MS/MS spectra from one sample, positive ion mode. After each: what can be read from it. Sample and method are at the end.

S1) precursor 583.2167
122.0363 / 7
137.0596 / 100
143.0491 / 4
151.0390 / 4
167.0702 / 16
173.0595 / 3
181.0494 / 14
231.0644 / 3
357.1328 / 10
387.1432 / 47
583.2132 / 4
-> The ion is C31H35O11+. Collision energy 27.5.
Assigned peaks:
  583.2132 = precursor
  387.1432 = C21H23O7+
  357.1328 = C20H21O6+
  181.0494 = C9H9O4+
  167.0702 = C9H11O3+
  151.0390 = C8H7O3+
  143.0491 = C10H7O+
  137.0596 = C8H9O2+

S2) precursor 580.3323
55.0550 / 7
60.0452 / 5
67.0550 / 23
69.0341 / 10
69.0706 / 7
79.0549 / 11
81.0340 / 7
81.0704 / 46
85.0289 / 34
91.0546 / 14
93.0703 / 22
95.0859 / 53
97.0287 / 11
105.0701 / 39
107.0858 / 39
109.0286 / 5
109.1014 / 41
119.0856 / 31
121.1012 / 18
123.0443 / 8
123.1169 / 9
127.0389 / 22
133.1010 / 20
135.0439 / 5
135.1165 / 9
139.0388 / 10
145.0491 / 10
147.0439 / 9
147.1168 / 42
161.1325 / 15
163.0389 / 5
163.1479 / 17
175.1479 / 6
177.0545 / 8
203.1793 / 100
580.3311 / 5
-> Ion C27H50NO12+, likely [M+NH4]+ of C27H46O12; structure open. Collision energy 27.5.
Assigned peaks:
  580.3311 = precursor
  203.1793 = C15H23+
  177.0545 = C10H9O3+
  175.1479 = C13H19+
  163.1479 = C12H19+
  163.0389 = C9H7O3+
  161.1325 = C12H17+
  147.1168 = C11H15+
  147.0439 = C9H7O2+
  145.0491 = C6H9O4+
  139.0388 = C7H7O3+
  135.1165 = C10H15+
  135.0439 = C8H7O2+
  133.1010 = C10H13+
  127.0389 = C6H7O3+
  123.1169 = C9H15+
  123.0443 = C7H7O2+
  121.1012 = C9H13+
  119.0856 = C9H11+
  109.1014 = C8H13+
  109.0286 = C6H5O2+
  107.0858 = C8H11+
  105.0701 = C8H9+
  97.0287 = C5H5O2+
  95.0859 = C7H11+
  93.0703 = C7H9+
  91.0546 = C7H7+
  85.0289 = C4H5O2+
  81.0704 = C6H9+
  81.0340 = C5H5O+
  79.0549 = C6H7+
  69.0706 = C5H9+
  69.0341 = C4H5O+
  67.0550 = C5H7+
  55.0550 = C4H7+

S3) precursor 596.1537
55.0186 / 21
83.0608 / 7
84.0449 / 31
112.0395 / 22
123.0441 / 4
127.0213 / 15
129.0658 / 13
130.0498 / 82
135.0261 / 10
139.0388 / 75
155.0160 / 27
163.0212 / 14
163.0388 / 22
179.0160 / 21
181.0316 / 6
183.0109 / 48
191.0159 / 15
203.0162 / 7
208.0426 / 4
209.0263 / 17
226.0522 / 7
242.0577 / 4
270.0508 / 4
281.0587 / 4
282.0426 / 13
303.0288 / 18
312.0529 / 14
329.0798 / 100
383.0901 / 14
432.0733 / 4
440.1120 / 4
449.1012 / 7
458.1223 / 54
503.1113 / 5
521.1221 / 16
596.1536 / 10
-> Ion C25H30N3O12S+, likely [M+H]+ of C25H29N3O12S; structure open. Class: Carboxylic acids and derivatives. Collision energy 27.5.
Assigned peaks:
  596.1536 = precursor
  521.1221 = C23H25N2O10S+ (loss of C2H5NO2)
  503.1113 = C23H23N2O9S+ (loss of C2H7NO3)
  458.1223 = C18H24N3O9S+
  449.1012 = C20H21N2O8S+
  440.1120 = C18H22N3O8S+
  329.0798 = C13H17N2O6S+
  270.0508 = C13H8N3O4+
  209.0263 = C10H9O3S+
  203.0162 = C11H7O2S+
  191.0159 = C10H7O2S+
  183.0109 = C8H7O3S+
  181.0316 = C9H9O2S+
  179.0160 = C9H7O2S+
  163.0388 = C9H7O3+
  163.0212 = C9H7OS+
  155.0160 = C7H7O2S+
  139.0388 = C7H7O3+
  135.0261 = C8H7S+
  130.0498 = C5H8NO3+
  129.0658 = C5H9N2O2+
  127.0213 = C6H7OS+
  123.0441 = C7H7O2+
  112.0395 = C5H6NO2+
  84.0449 = C4H6NO+
  83.0608 = C4H7N2+
  55.0186 = C3H3O+
Ranked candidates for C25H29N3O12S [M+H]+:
  NC(CCC(=O)NC(CSc1cc(C2Oc3cc(O)cc(O)c3CC2O)cc(O)c1O)C(=O)NCC(=O)O)C(=O)O (in silico) (0.06)
  NC(CCC(=O)NC(CSc1c(C2Oc3cc(O)cc(O)c3CC2O)ccc(O)c1O)C(=O)NCC(=O)O)C(=O)O (in silico) (0.05)
  not listed (0.89)

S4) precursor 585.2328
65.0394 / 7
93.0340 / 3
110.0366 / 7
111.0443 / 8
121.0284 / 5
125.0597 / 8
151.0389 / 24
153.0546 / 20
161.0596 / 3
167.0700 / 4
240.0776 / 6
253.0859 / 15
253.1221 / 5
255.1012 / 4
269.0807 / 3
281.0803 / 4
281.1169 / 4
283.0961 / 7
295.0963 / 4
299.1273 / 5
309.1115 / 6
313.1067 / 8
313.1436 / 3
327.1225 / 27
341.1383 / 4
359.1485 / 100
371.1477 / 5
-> Tentative composition C31H37O11+. Collision energy 27.5.
Assigned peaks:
  359.1485 = C20H23O6+
  341.1383 = C20H21O5+
  327.1225 = C19H19O5+
  313.1067 = C18H17O5+
  309.1115 = C19H17O4+
  299.1273 = C18H19O4+
  283.0961 = C17H15O4+
  281.1169 = C18H17O3+
  253.1221 = C17H17O2+
  253.0859 = C16H13O3+
  153.0546 = C8H9O3+
  151.0389 = C8H7O3+
  125.0597 = C7H9O2+
  121.0284 = C7H5O2+
  111.0443 = C6H7O2+
  65.0394 = C5H5+

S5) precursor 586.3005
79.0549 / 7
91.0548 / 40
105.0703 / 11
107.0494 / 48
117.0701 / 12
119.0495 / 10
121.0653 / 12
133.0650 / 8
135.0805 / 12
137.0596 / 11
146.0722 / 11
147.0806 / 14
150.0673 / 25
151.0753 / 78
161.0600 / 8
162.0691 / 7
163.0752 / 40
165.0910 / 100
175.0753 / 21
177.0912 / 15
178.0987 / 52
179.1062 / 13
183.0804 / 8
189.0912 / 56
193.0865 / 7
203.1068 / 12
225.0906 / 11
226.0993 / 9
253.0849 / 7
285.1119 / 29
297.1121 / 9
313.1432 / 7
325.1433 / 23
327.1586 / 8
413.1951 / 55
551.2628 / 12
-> Ion C32H44NO9+, likely [M+NH4]+ of C32H40O9; structure open. Collision energy 27.5.
Assigned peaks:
  551.2628 = C32H39O8+ (loss of H2O + NH3)
  413.1951 = C24H29O6+
  327.1586 = C20H23O4+
  325.1433 = C20H21O4+
  313.1432 = C19H21O4+
  297.1121 = C18H17O4+
  285.1119 = C17H17O4+
  225.0906 = C15H13O2+
  203.1068 = C13H15O2+
  193.0865 = C11H13O3+
  189.0912 = C12H13O2+
  183.0804 = C13H11O+
  179.1062 = C11H15O2+
  178.0987 = C11H14O2+•
  177.0912 = C11H13O2+
  175.0753 = C11H11O2+
  165.0910 = C10H13O2+
  163.0752 = C10H11O2+
  161.0600 = C10H9O2+
  151.0753 = C9H11O2+
  150.0673 = C9H10O2+•
  147.0806 = C10H11O+
  146.0722 = C10H10O+•
  137.0596 = C8H9O2+
  135.0805 = C9H11O+
  133.0650 = C9H9O+
  121.0653 = C8H9O+
  119.0495 = C8H7O+
  117.0701 = C9H9+
  107.0494 = C7H7O+
  105.0703 = C8H9+
  91.0548 = C7H7+
  79.0549 = C6H7+

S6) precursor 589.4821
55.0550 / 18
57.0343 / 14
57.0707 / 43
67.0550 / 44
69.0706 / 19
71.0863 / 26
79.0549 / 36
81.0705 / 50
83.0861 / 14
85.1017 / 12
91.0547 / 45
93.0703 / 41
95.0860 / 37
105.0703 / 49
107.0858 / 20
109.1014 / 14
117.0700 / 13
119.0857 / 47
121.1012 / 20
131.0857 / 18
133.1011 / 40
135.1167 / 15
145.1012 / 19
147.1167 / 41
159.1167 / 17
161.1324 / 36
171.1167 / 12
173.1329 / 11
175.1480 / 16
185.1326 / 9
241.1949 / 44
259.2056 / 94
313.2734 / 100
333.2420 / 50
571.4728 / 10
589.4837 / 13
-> Ion C37H65O5+, likely [M+H]+ of C37H64O5; structure open. Class: Glycerolipids. Collision energy 27.5.
Assigned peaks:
  589.4837 = precursor
  571.4728 = C37H63O4+ (loss of H2O)
  333.2420 = C21H33O3+
  313.2734 = C19H37O3+
  259.2056 = C18H27O+
  241.1949 = C18H25+
  185.1326 = C14H17+
  175.1480 = C13H19+
  173.1329 = C13H17+
  171.1167 = C13H15+
  161.1324 = C12H17+
  159.1167 = C12H15+
  147.1167 = C11H15+
  145.1012 = C11H13+
  135.1167 = C10H15+
  133.1011 = C10H13+
  131.0857 = C10H11+
  121.1012 = C9H13+
  119.0857 = C9H11+
  117.0700 = C9H9+
  109.1014 = C8H13+
  107.0858 = C8H11+
  105.0703 = C8H9+
  95.0860 = C7H11+
  93.0703 = C7H9+
  91.0547 = C7H7+
  85.1017 = C6H13+
  83.0861 = C6H11+
  81.0705 = C6H9+
  79.0549 = C6H7+
  71.0863 = C5H11+
  69.0706 = C5H9+
  67.0550 = C5H7+
  57.0707 = C4H9+
  57.0343 = C3H5O+
  55.0550 = C4H7+

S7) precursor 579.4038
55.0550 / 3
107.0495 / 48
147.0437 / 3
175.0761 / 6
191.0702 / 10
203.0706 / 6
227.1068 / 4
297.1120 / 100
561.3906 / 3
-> The ion is C37H55O5+. Collision energy 27.5.
Assigned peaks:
  297.1120 = C18H17O4+
  203.0706 = C12H11O3+
  191.0702 = C11H11O3+
  175.0761 = C11H11O2+
  107.0495 = C7H7O+

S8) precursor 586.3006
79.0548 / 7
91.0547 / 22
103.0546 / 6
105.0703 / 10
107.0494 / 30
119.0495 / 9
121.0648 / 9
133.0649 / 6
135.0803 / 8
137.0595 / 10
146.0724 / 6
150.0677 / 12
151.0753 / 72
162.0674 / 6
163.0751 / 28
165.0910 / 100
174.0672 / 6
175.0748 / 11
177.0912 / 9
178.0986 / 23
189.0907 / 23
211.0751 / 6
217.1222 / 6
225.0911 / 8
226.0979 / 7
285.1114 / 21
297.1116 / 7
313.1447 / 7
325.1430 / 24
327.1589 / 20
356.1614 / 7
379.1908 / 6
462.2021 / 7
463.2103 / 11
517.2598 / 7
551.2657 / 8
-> Ion C32H44NO9+, likely [M+NH4]+ of C32H40O9; structure open. Collision energy 27.5.
Assigned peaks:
  551.2657 = C32H39O8+ (loss of H2O + NH3)
  379.1908 = C24H27O4+
  327.1589 = C20H23O4+
  325.1430 = C20H21O4+
  313.1447 = C19H21O4+
  297.1116 = C18H17O4+
  285.1114 = C17H17O4+
  225.0911 = C15H13O2+
  217.1222 = C14H17O2+
  211.0751 = C14H11O2+
  189.0907 = C12H13O2+
  178.0986 = C11H14O2+•
  177.0912 = C11H13O2+
  175.0748 = C11H11O2+
  165.0910 = C10H13O2+
  163.0751 = C10H11O2+
  151.0753 = C9H11O2+
  150.0677 = C9H10O2+•
  137.0595 = C8H9O2+
  135.0803 = C9H11O+
  133.0649 = C9H9O+
  121.0648 = C8H9O+
  119.0495 = C8H7O+
  107.0494 = C7H7O+
  105.0703 = C8H9+
  103.0546 = C8H7+
  91.0547 = C7H7+
  79.0548 = C6H7+

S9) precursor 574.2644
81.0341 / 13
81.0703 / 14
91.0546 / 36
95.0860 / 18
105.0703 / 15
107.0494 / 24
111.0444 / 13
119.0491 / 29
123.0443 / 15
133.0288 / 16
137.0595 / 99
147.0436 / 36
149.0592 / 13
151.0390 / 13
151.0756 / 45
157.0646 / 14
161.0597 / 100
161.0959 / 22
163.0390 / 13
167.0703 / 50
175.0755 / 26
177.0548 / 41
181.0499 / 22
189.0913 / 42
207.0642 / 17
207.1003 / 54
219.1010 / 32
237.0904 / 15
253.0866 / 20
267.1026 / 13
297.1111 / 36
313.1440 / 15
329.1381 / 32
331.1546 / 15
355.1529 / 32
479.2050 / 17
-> Ion C30H40NO10+, likely [M+NH4]+ of C30H36O10; structure open. Collision energy 27.5.
Assigned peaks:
  331.1546 = C19H23O5+
  329.1381 = C19H21O5+
  313.1440 = C19H21O4+
  267.1026 = C17H15O3+
  253.0866 = C16H13O3+
  237.0904 = C16H13O2+
  219.1010 = C13H15O3+
  189.0913 = C12H13O2+
  181.0499 = C9H9O4+
  177.0548 = C10H9O3+
  175.0755 = C11H11O2+
  167.0703 = C9H11O3+
  163.0390 = C9H7O3+
  161.0959 = C11H13O+
  161.0597 = C10H9O2+
  157.0646 = C11H9O+
  151.0756 = C9H11O2+
  151.0390 = C8H7O3+
  149.0592 = C9H9O2+
  147.0436 = C9H7O2+
  137.0595 = C8H9O2+
  133.0288 = C8H5O2+
  123.0443 = C7H7O2+
  119.0491 = C8H7O+
  111.0444 = C6H7O2+
  107.0494 = C7H7O+
  105.0703 = C8H9+
  95.0860 = C7H11+
  91.0546 = C7H7+
  81.0703 = C6H9+
  81.0341 = C5H5O+
Ranked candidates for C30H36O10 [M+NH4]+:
  COc1cc(C(O)C(CO)Oc2ccc(C3Oc4c(OC)cc(CCCO)cc4C3CO)cc2OC)ccc1O (0.38)
  not listed (0.62)

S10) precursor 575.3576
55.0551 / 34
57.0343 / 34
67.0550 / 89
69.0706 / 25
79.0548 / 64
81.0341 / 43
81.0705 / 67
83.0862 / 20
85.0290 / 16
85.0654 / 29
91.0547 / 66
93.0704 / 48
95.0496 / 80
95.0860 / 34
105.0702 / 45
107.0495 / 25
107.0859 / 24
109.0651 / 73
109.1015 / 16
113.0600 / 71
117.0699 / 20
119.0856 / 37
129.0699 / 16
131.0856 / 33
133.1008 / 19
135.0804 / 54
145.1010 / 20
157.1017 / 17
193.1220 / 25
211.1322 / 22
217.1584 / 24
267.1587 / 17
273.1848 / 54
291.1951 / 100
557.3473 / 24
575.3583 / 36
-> The ion is C33H51O8+. Collision energy 27.5.
Assigned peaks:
  575.3583 = precursor
  557.3473 = C33H49O7+ (loss of H2O)
  291.1951 = C18H27O3+
  273.1848 = C18H25O2+
  267.1587 = C15H23O4+
  217.1584 = C15H21O+
  211.1322 = C12H19O3+
  193.1220 = C12H17O2+
  157.1017 = C12H13+
  145.1010 = C11H13+
  135.0804 = C9H11O+
  133.1008 = C10H13+
  131.0856 = C10H11+
  129.0699 = C10H9+
  119.0856 = C9H11+
  117.0699 = C9H9+
  113.0600 = C6H9O2+
  109.1015 = C8H13+
  109.0651 = C7H9O+
  107.0859 = C8H11+
  107.0495 = C7H7O+
  105.0702 = C8H9+
  95.0860 = C7H11+
  95.0496 = C6H7O+
  93.0704 = C7H9+
  91.0547 = C7H7+
  85.0654 = C5H9O+
  85.0290 = C4H5O2+
  83.0862 = C6H11+
  81.0705 = C6H9+
  81.0341 = C5H5O+
  79.0548 = C6H7+
  69.0706 = C5H9+
  67.0550 = C5H7+
  57.0343 = C3H5O+
  55.0551 = C4H7+

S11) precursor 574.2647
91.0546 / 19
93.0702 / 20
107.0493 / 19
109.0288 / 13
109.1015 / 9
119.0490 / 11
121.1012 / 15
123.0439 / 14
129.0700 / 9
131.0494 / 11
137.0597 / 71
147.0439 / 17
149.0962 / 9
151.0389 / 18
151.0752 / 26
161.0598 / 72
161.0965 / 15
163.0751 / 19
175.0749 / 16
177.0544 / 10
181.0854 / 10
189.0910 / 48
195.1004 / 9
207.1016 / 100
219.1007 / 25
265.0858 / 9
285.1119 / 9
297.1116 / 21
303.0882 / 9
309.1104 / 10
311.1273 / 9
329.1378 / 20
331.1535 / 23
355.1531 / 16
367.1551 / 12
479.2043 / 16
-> Ion C30H40NO10+, likely [M+NH4]+ of C30H36O10; structure open. Collision energy 27.5.
Assigned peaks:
  367.1551 = C22H23O5+
  355.1531 = C21H23O5+
  331.1535 = C19H23O5+
  329.1378 = C19H21O5+
  311.1273 = C19H19O4+
  297.1116 = C18H17O4+
  285.1119 = C17H17O4+
  265.0858 = C17H13O3+
  207.1016 = C12H15O3+
  189.0910 = C12H13O2+
  181.0854 = C10H13O3+
  177.0544 = C10H9O3+
  175.0749 = C11H11O2+
  163.0751 = C10H11O2+
  161.0965 = C11H13O+
  161.0598 = C10H9O2+
  151.0752 = C9H11O2+
  151.0389 = C8H7O3+
  149.0962 = C10H13O+
  147.0439 = C9H7O2+
  137.0597 = C8H9O2+
  131.0494 = C9H7O+
  129.0700 = C10H9+
  123.0439 = C7H7O2+
  121.1012 = C9H13+
  119.0490 = C8H7O+
  109.1015 = C8H13+
  109.0288 = C6H5O2+
  107.0493 = C7H7O+
  93.0702 = C7H9+
  91.0546 = C7H7+
Ranked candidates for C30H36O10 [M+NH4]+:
  COc1cc(C(O)C(CO)Oc2ccc(C3Oc4c(OC)cc(CCCO)cc4C3CO)cc2OC)ccc1O (0.38)
  not listed (0.62)

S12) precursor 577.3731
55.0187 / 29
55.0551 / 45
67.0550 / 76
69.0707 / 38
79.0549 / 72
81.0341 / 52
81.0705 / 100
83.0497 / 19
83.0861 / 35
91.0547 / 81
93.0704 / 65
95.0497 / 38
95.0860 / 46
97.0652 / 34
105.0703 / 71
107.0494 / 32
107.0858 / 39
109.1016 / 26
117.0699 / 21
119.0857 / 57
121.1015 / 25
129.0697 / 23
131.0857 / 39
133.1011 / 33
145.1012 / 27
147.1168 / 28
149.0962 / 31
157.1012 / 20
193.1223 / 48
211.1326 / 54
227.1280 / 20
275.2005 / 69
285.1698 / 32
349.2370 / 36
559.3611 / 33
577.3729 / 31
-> The ion is C33H53O8+. Collision energy 27.5.
Assigned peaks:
  577.3729 = precursor
  349.2370 = C21H33O4+
  285.1698 = C15H25O5+
  275.2005 = C18H27O2+
  227.1280 = C12H19O4+
  211.1326 = C12H19O3+
  193.1223 = C12H17O2+
  157.1012 = C12H13+
  149.0962 = C10H13O+
  147.1168 = C11H15+
  145.1012 = C11H13+
  133.1011 = C10H13+
  131.0857 = C10H11+
  129.0697 = C10H9+
  121.1015 = C9H13+
  119.0857 = C9H11+
  117.0699 = C9H9+
  109.1016 = C8H13+
  107.0858 = C8H11+
  107.0494 = C7H7O+
  105.0703 = C8H9+
  97.0652 = C6H9O+
  95.0860 = C7H11+
  95.0497 = C6H7O+
  93.0704 = C7H9+
  91.0547 = C7H7+
  83.0861 = C6H11+
  83.0497 = C5H7O+
  81.0705 = C6H9+
  81.0341 = C5H5O+
  79.0549 = C6H7+
  69.0707 = C5H9+
  67.0550 = C5H7+
  55.0551 = C4H7+
  55.0187 = C3H3O+

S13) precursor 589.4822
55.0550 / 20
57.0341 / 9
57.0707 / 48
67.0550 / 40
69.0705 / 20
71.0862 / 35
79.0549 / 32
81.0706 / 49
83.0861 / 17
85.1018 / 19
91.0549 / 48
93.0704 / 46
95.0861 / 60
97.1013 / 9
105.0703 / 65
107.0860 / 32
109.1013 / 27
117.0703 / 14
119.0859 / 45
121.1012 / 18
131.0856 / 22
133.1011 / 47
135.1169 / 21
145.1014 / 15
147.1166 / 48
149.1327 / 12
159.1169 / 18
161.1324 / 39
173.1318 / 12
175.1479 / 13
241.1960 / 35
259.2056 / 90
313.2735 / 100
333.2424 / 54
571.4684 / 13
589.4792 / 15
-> Ion C37H65O5+, likely [M+H]+ of C37H64O5; structure open. Collision energy 27.5.
Assigned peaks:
  589.4792 = precursor
  333.2424 = C21H33O3+
  313.2735 = C19H37O3+
  259.2056 = C18H27O+
  241.1960 = C18H25+
  175.1479 = C13H19+
  173.1318 = C13H17+
  161.1324 = C12H17+
  159.1169 = C12H15+
  149.1327 = C11H17+
  147.1166 = C11H15+
  145.1014 = C11H13+
  135.1169 = C10H15+
  133.1011 = C10H13+
  131.0856 = C10H11+
  121.1012 = C9H13+
  119.0859 = C9H11+
  117.0703 = C9H9+
  109.1013 = C8H13+
  107.0860 = C8H11+
  105.0703 = C8H9+
  97.1013 = C7H13+
  95.0861 = C7H11+
  93.0704 = C7H9+
  91.0549 = C7H7+
  85.1018 = C6H13+
  83.0861 = C6H11+
  81.0706 = C6H9+
  79.0549 = C6H7+
  71.0862 = C5H11+
  69.0705 = C5H9+
  67.0550 = C5H7+
  57.0707 = C4H9+
  57.0341 = C3H5O+
  55.0550 = C4H7+

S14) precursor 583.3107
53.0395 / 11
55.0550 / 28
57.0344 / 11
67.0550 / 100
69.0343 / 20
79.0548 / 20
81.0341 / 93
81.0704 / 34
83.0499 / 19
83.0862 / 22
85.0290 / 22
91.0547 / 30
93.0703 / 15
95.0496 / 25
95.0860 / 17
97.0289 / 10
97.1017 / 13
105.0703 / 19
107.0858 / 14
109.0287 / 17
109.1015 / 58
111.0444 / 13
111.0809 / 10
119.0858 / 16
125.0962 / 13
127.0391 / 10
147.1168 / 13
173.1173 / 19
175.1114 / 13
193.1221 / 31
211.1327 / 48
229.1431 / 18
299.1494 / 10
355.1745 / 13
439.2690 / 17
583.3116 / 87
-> The ion is C30H47O11+. Collision energy 27.5.
Assigned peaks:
  583.3116 = precursor
  439.2690 = C24H39O7+
  355.1745 = C18H27O7+
  299.1494 = C15H23O6+
  229.1431 = C12H21O4+
  211.1327 = C12H19O3+
  193.1221 = C12H17O2+
  175.1114 = C12H15O+
  173.1173 = C9H17O3+
  147.1168 = C11H15+
  127.0391 = C6H7O3+
  125.0962 = C8H13O+
  119.0858 = C9H11+
  111.0809 = C7H11O+
  111.0444 = C6H7O2+
  109.1015 = C8H13+
  109.0287 = C6H5O2+
  107.0858 = C8H11+
  105.0703 = C8H9+
  97.1017 = C7H13+
  97.0289 = C5H5O2+
  95.0860 = C7H11+
  95.0496 = C6H7O+
  93.0703 = C7H9+
  91.0547 = C7H7+
  85.0290 = C4H5O2+
  83.0862 = C6H11+
  83.0499 = C5H7O+
  81.0704 = C6H9+
  81.0341 = C5H5O+
  79.0548 = C6H7+
  69.0343 = C4H5O+
  67.0550 = C5H7+
  57.0344 = C3H5O+
  55.0550 = C4H7+
  53.0395 = C4H5+

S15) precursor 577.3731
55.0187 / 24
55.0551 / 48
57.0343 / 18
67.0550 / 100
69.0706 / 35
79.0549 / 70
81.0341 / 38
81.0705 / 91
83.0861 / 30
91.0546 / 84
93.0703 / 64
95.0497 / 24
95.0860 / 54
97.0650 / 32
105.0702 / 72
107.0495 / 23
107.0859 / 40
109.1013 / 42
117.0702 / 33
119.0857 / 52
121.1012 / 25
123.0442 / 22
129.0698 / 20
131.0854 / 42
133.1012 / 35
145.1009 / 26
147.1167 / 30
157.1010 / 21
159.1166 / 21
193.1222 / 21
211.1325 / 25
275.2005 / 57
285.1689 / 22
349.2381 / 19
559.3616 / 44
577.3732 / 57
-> The ion is C33H53O8+. Collision energy 27.5.
Assigned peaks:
  577.3732 = precursor
  559.3616 = C33H51O7+ (loss of H2O)
  349.2381 = C21H33O4+
  285.1689 = C15H25O5+
  275.2005 = C18H27O2+
  211.1325 = C12H19O3+
  193.1222 = C12H17O2+
  159.1166 = C12H15+
  157.1010 = C12H13+
  147.1167 = C11H15+
  145.1009 = C11H13+
  133.1012 = C10H13+
  131.0854 = C10H11+
  129.0698 = C10H9+
  123.0442 = C7H7O2+
  121.1012 = C9H13+
  119.0857 = C9H11+
  117.0702 = C9H9+
  109.1013 = C8H13+
  107.0859 = C8H11+
  107.0495 = C7H7O+
  105.0702 = C8H9+
  97.0650 = C6H9O+
  95.0860 = C7H11+
  95.0497 = C6H7O+
  93.0703 = C7H9+
  91.0546 = C7H7+
  83.0861 = C6H11+
  81.0705 = C6H9+
  81.0341 = C5H5O+
  79.0549 = C6H7+
  69.0706 = C5H9+
  67.0550 = C5H7+
  57.0343 = C3H5O+
  55.0551 = C4H7+
  55.0187 = C3H3O+

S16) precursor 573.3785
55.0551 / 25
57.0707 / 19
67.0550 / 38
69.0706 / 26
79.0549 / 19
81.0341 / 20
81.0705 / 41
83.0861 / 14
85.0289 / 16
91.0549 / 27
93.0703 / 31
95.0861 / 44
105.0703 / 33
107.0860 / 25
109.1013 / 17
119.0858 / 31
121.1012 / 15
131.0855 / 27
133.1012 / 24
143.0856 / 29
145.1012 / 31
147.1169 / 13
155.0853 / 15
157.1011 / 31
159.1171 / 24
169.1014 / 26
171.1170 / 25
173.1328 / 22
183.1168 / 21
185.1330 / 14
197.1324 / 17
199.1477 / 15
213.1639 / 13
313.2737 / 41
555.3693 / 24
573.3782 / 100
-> The ion is C34H53O7+. Collision energy 27.5.
Assigned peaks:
  573.3782 = precursor
  555.3693 = C34H51O6+ (loss of H2O)
  313.2737 = C19H37O3+
  213.1639 = C16H21+
  199.1477 = C15H19+
  197.1324 = C15H17+
  185.1330 = C14H17+
  183.1168 = C14H15+
  173.1328 = C13H17+
  171.1170 = C13H15+
  169.1014 = C13H13+
  159.1171 = C12H15+
  157.1011 = C12H13+
  155.0853 = C12H11+
  147.1169 = C11H15+
  145.1012 = C11H13+
  143.0856 = C11H11+
  133.1012 = C10H13+
  131.0855 = C10H11+
  121.1012 = C9H13+
  119.0858 = C9H11+
  109.1013 = C8H13+
  107.0860 = C8H11+
  105.0703 = C8H9+
  95.0861 = C7H11+
  93.0703 = C7H9+
  91.0549 = C7H7+
  85.0289 = C4H5O2+
  83.0861 = C6H11+
  81.0705 = C6H9+
  81.0341 = C5H5O+
  79.0549 = C6H7+
  69.0706 = C5H9+
  67.0550 = C5H7+
  57.0707 = C4H9+
  55.0551 = C4H7+

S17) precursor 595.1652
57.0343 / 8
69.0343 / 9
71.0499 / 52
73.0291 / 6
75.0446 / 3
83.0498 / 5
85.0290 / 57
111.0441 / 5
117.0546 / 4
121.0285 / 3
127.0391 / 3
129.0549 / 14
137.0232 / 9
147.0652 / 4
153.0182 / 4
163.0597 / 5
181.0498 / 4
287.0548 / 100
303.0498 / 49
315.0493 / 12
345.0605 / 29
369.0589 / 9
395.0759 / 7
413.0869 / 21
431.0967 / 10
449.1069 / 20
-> The ion is C27H31O15+. Class: Flavonoids. Collision energy 27.5.
Assigned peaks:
  449.1069 = C21H21O11+
  431.0967 = C21H19O10+
  413.0869 = C21H17O9+
  345.0605 = C17H13O8+
  315.0493 = C16H11O7+
  303.0498 = C15H11O7+
  287.0548 = C15H11O6+
  163.0597 = C6H11O5+
  153.0182 = C7H5O4+
  147.0652 = C6H11O4+
  137.0232 = C7H5O3+
  129.0549 = C6H9O3+
  111.0441 = C6H7O2+
  85.0290 = C4H5O2+
  83.0498 = C5H7O+
  73.0291 = C3H5O2+
  71.0499 = C4H7O+
  69.0343 = C4H5O+
  57.0343 = C3H5O+

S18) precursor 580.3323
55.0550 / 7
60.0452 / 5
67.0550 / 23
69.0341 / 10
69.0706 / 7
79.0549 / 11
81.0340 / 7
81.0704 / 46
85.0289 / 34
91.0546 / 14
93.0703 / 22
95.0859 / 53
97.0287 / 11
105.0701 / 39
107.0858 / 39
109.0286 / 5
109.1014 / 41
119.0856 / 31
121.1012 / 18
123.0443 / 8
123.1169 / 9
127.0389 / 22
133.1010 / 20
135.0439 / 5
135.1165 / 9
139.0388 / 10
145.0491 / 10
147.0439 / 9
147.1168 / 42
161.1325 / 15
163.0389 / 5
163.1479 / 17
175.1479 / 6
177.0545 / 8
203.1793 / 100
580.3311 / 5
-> Ion C27H50NO12+, likely [M+NH4]+ of C27H46O12; structure open. Class: Prenol lipids. Collision energy 27.5.
Assigned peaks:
  580.3311 = precursor
  203.1793 = C15H23+
  177.0545 = C10H9O3+
  175.1479 = C13H19+
  163.1479 = C12H19+
  163.0389 = C9H7O3+
  161.1325 = C12H17+
  147.1168 = C11H15+
  147.0439 = C9H7O2+
  145.0491 = C6H9O4+
  139.0388 = C7H7O3+
  135.1165 = C10H15+
  135.0439 = C8H7O2+
  133.1010 = C10H13+
  127.0389 = C6H7O3+
  123.1169 = C9H15+
  123.0443 = C7H7O2+
  121.1012 = C9H13+
  119.0856 = C9H11+
  109.1014 = C8H13+
  109.0286 = C6H5O2+
  107.0858 = C8H11+
  105.0701 = C8H9+
  97.0287 = C5H5O2+
  95.0859 = C7H11+
  93.0703 = C7H9+
  91.0546 = C7H7+
  85.0289 = C4H5O2+
  81.0704 = C6H9+
  81.0340 = C5H5O+
  79.0549 = C6H7+
  69.0706 = C5H9+
  69.0341 = C4H5O+
  67.0550 = C5H7+
  55.0550 = C4H7+

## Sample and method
Source given for the study: Cinnamomum camphora
Mass spectrometer: Q Exactive
Title: Reference metabolome of Cinnamomum camphora, several tissues, redundant spectra removed
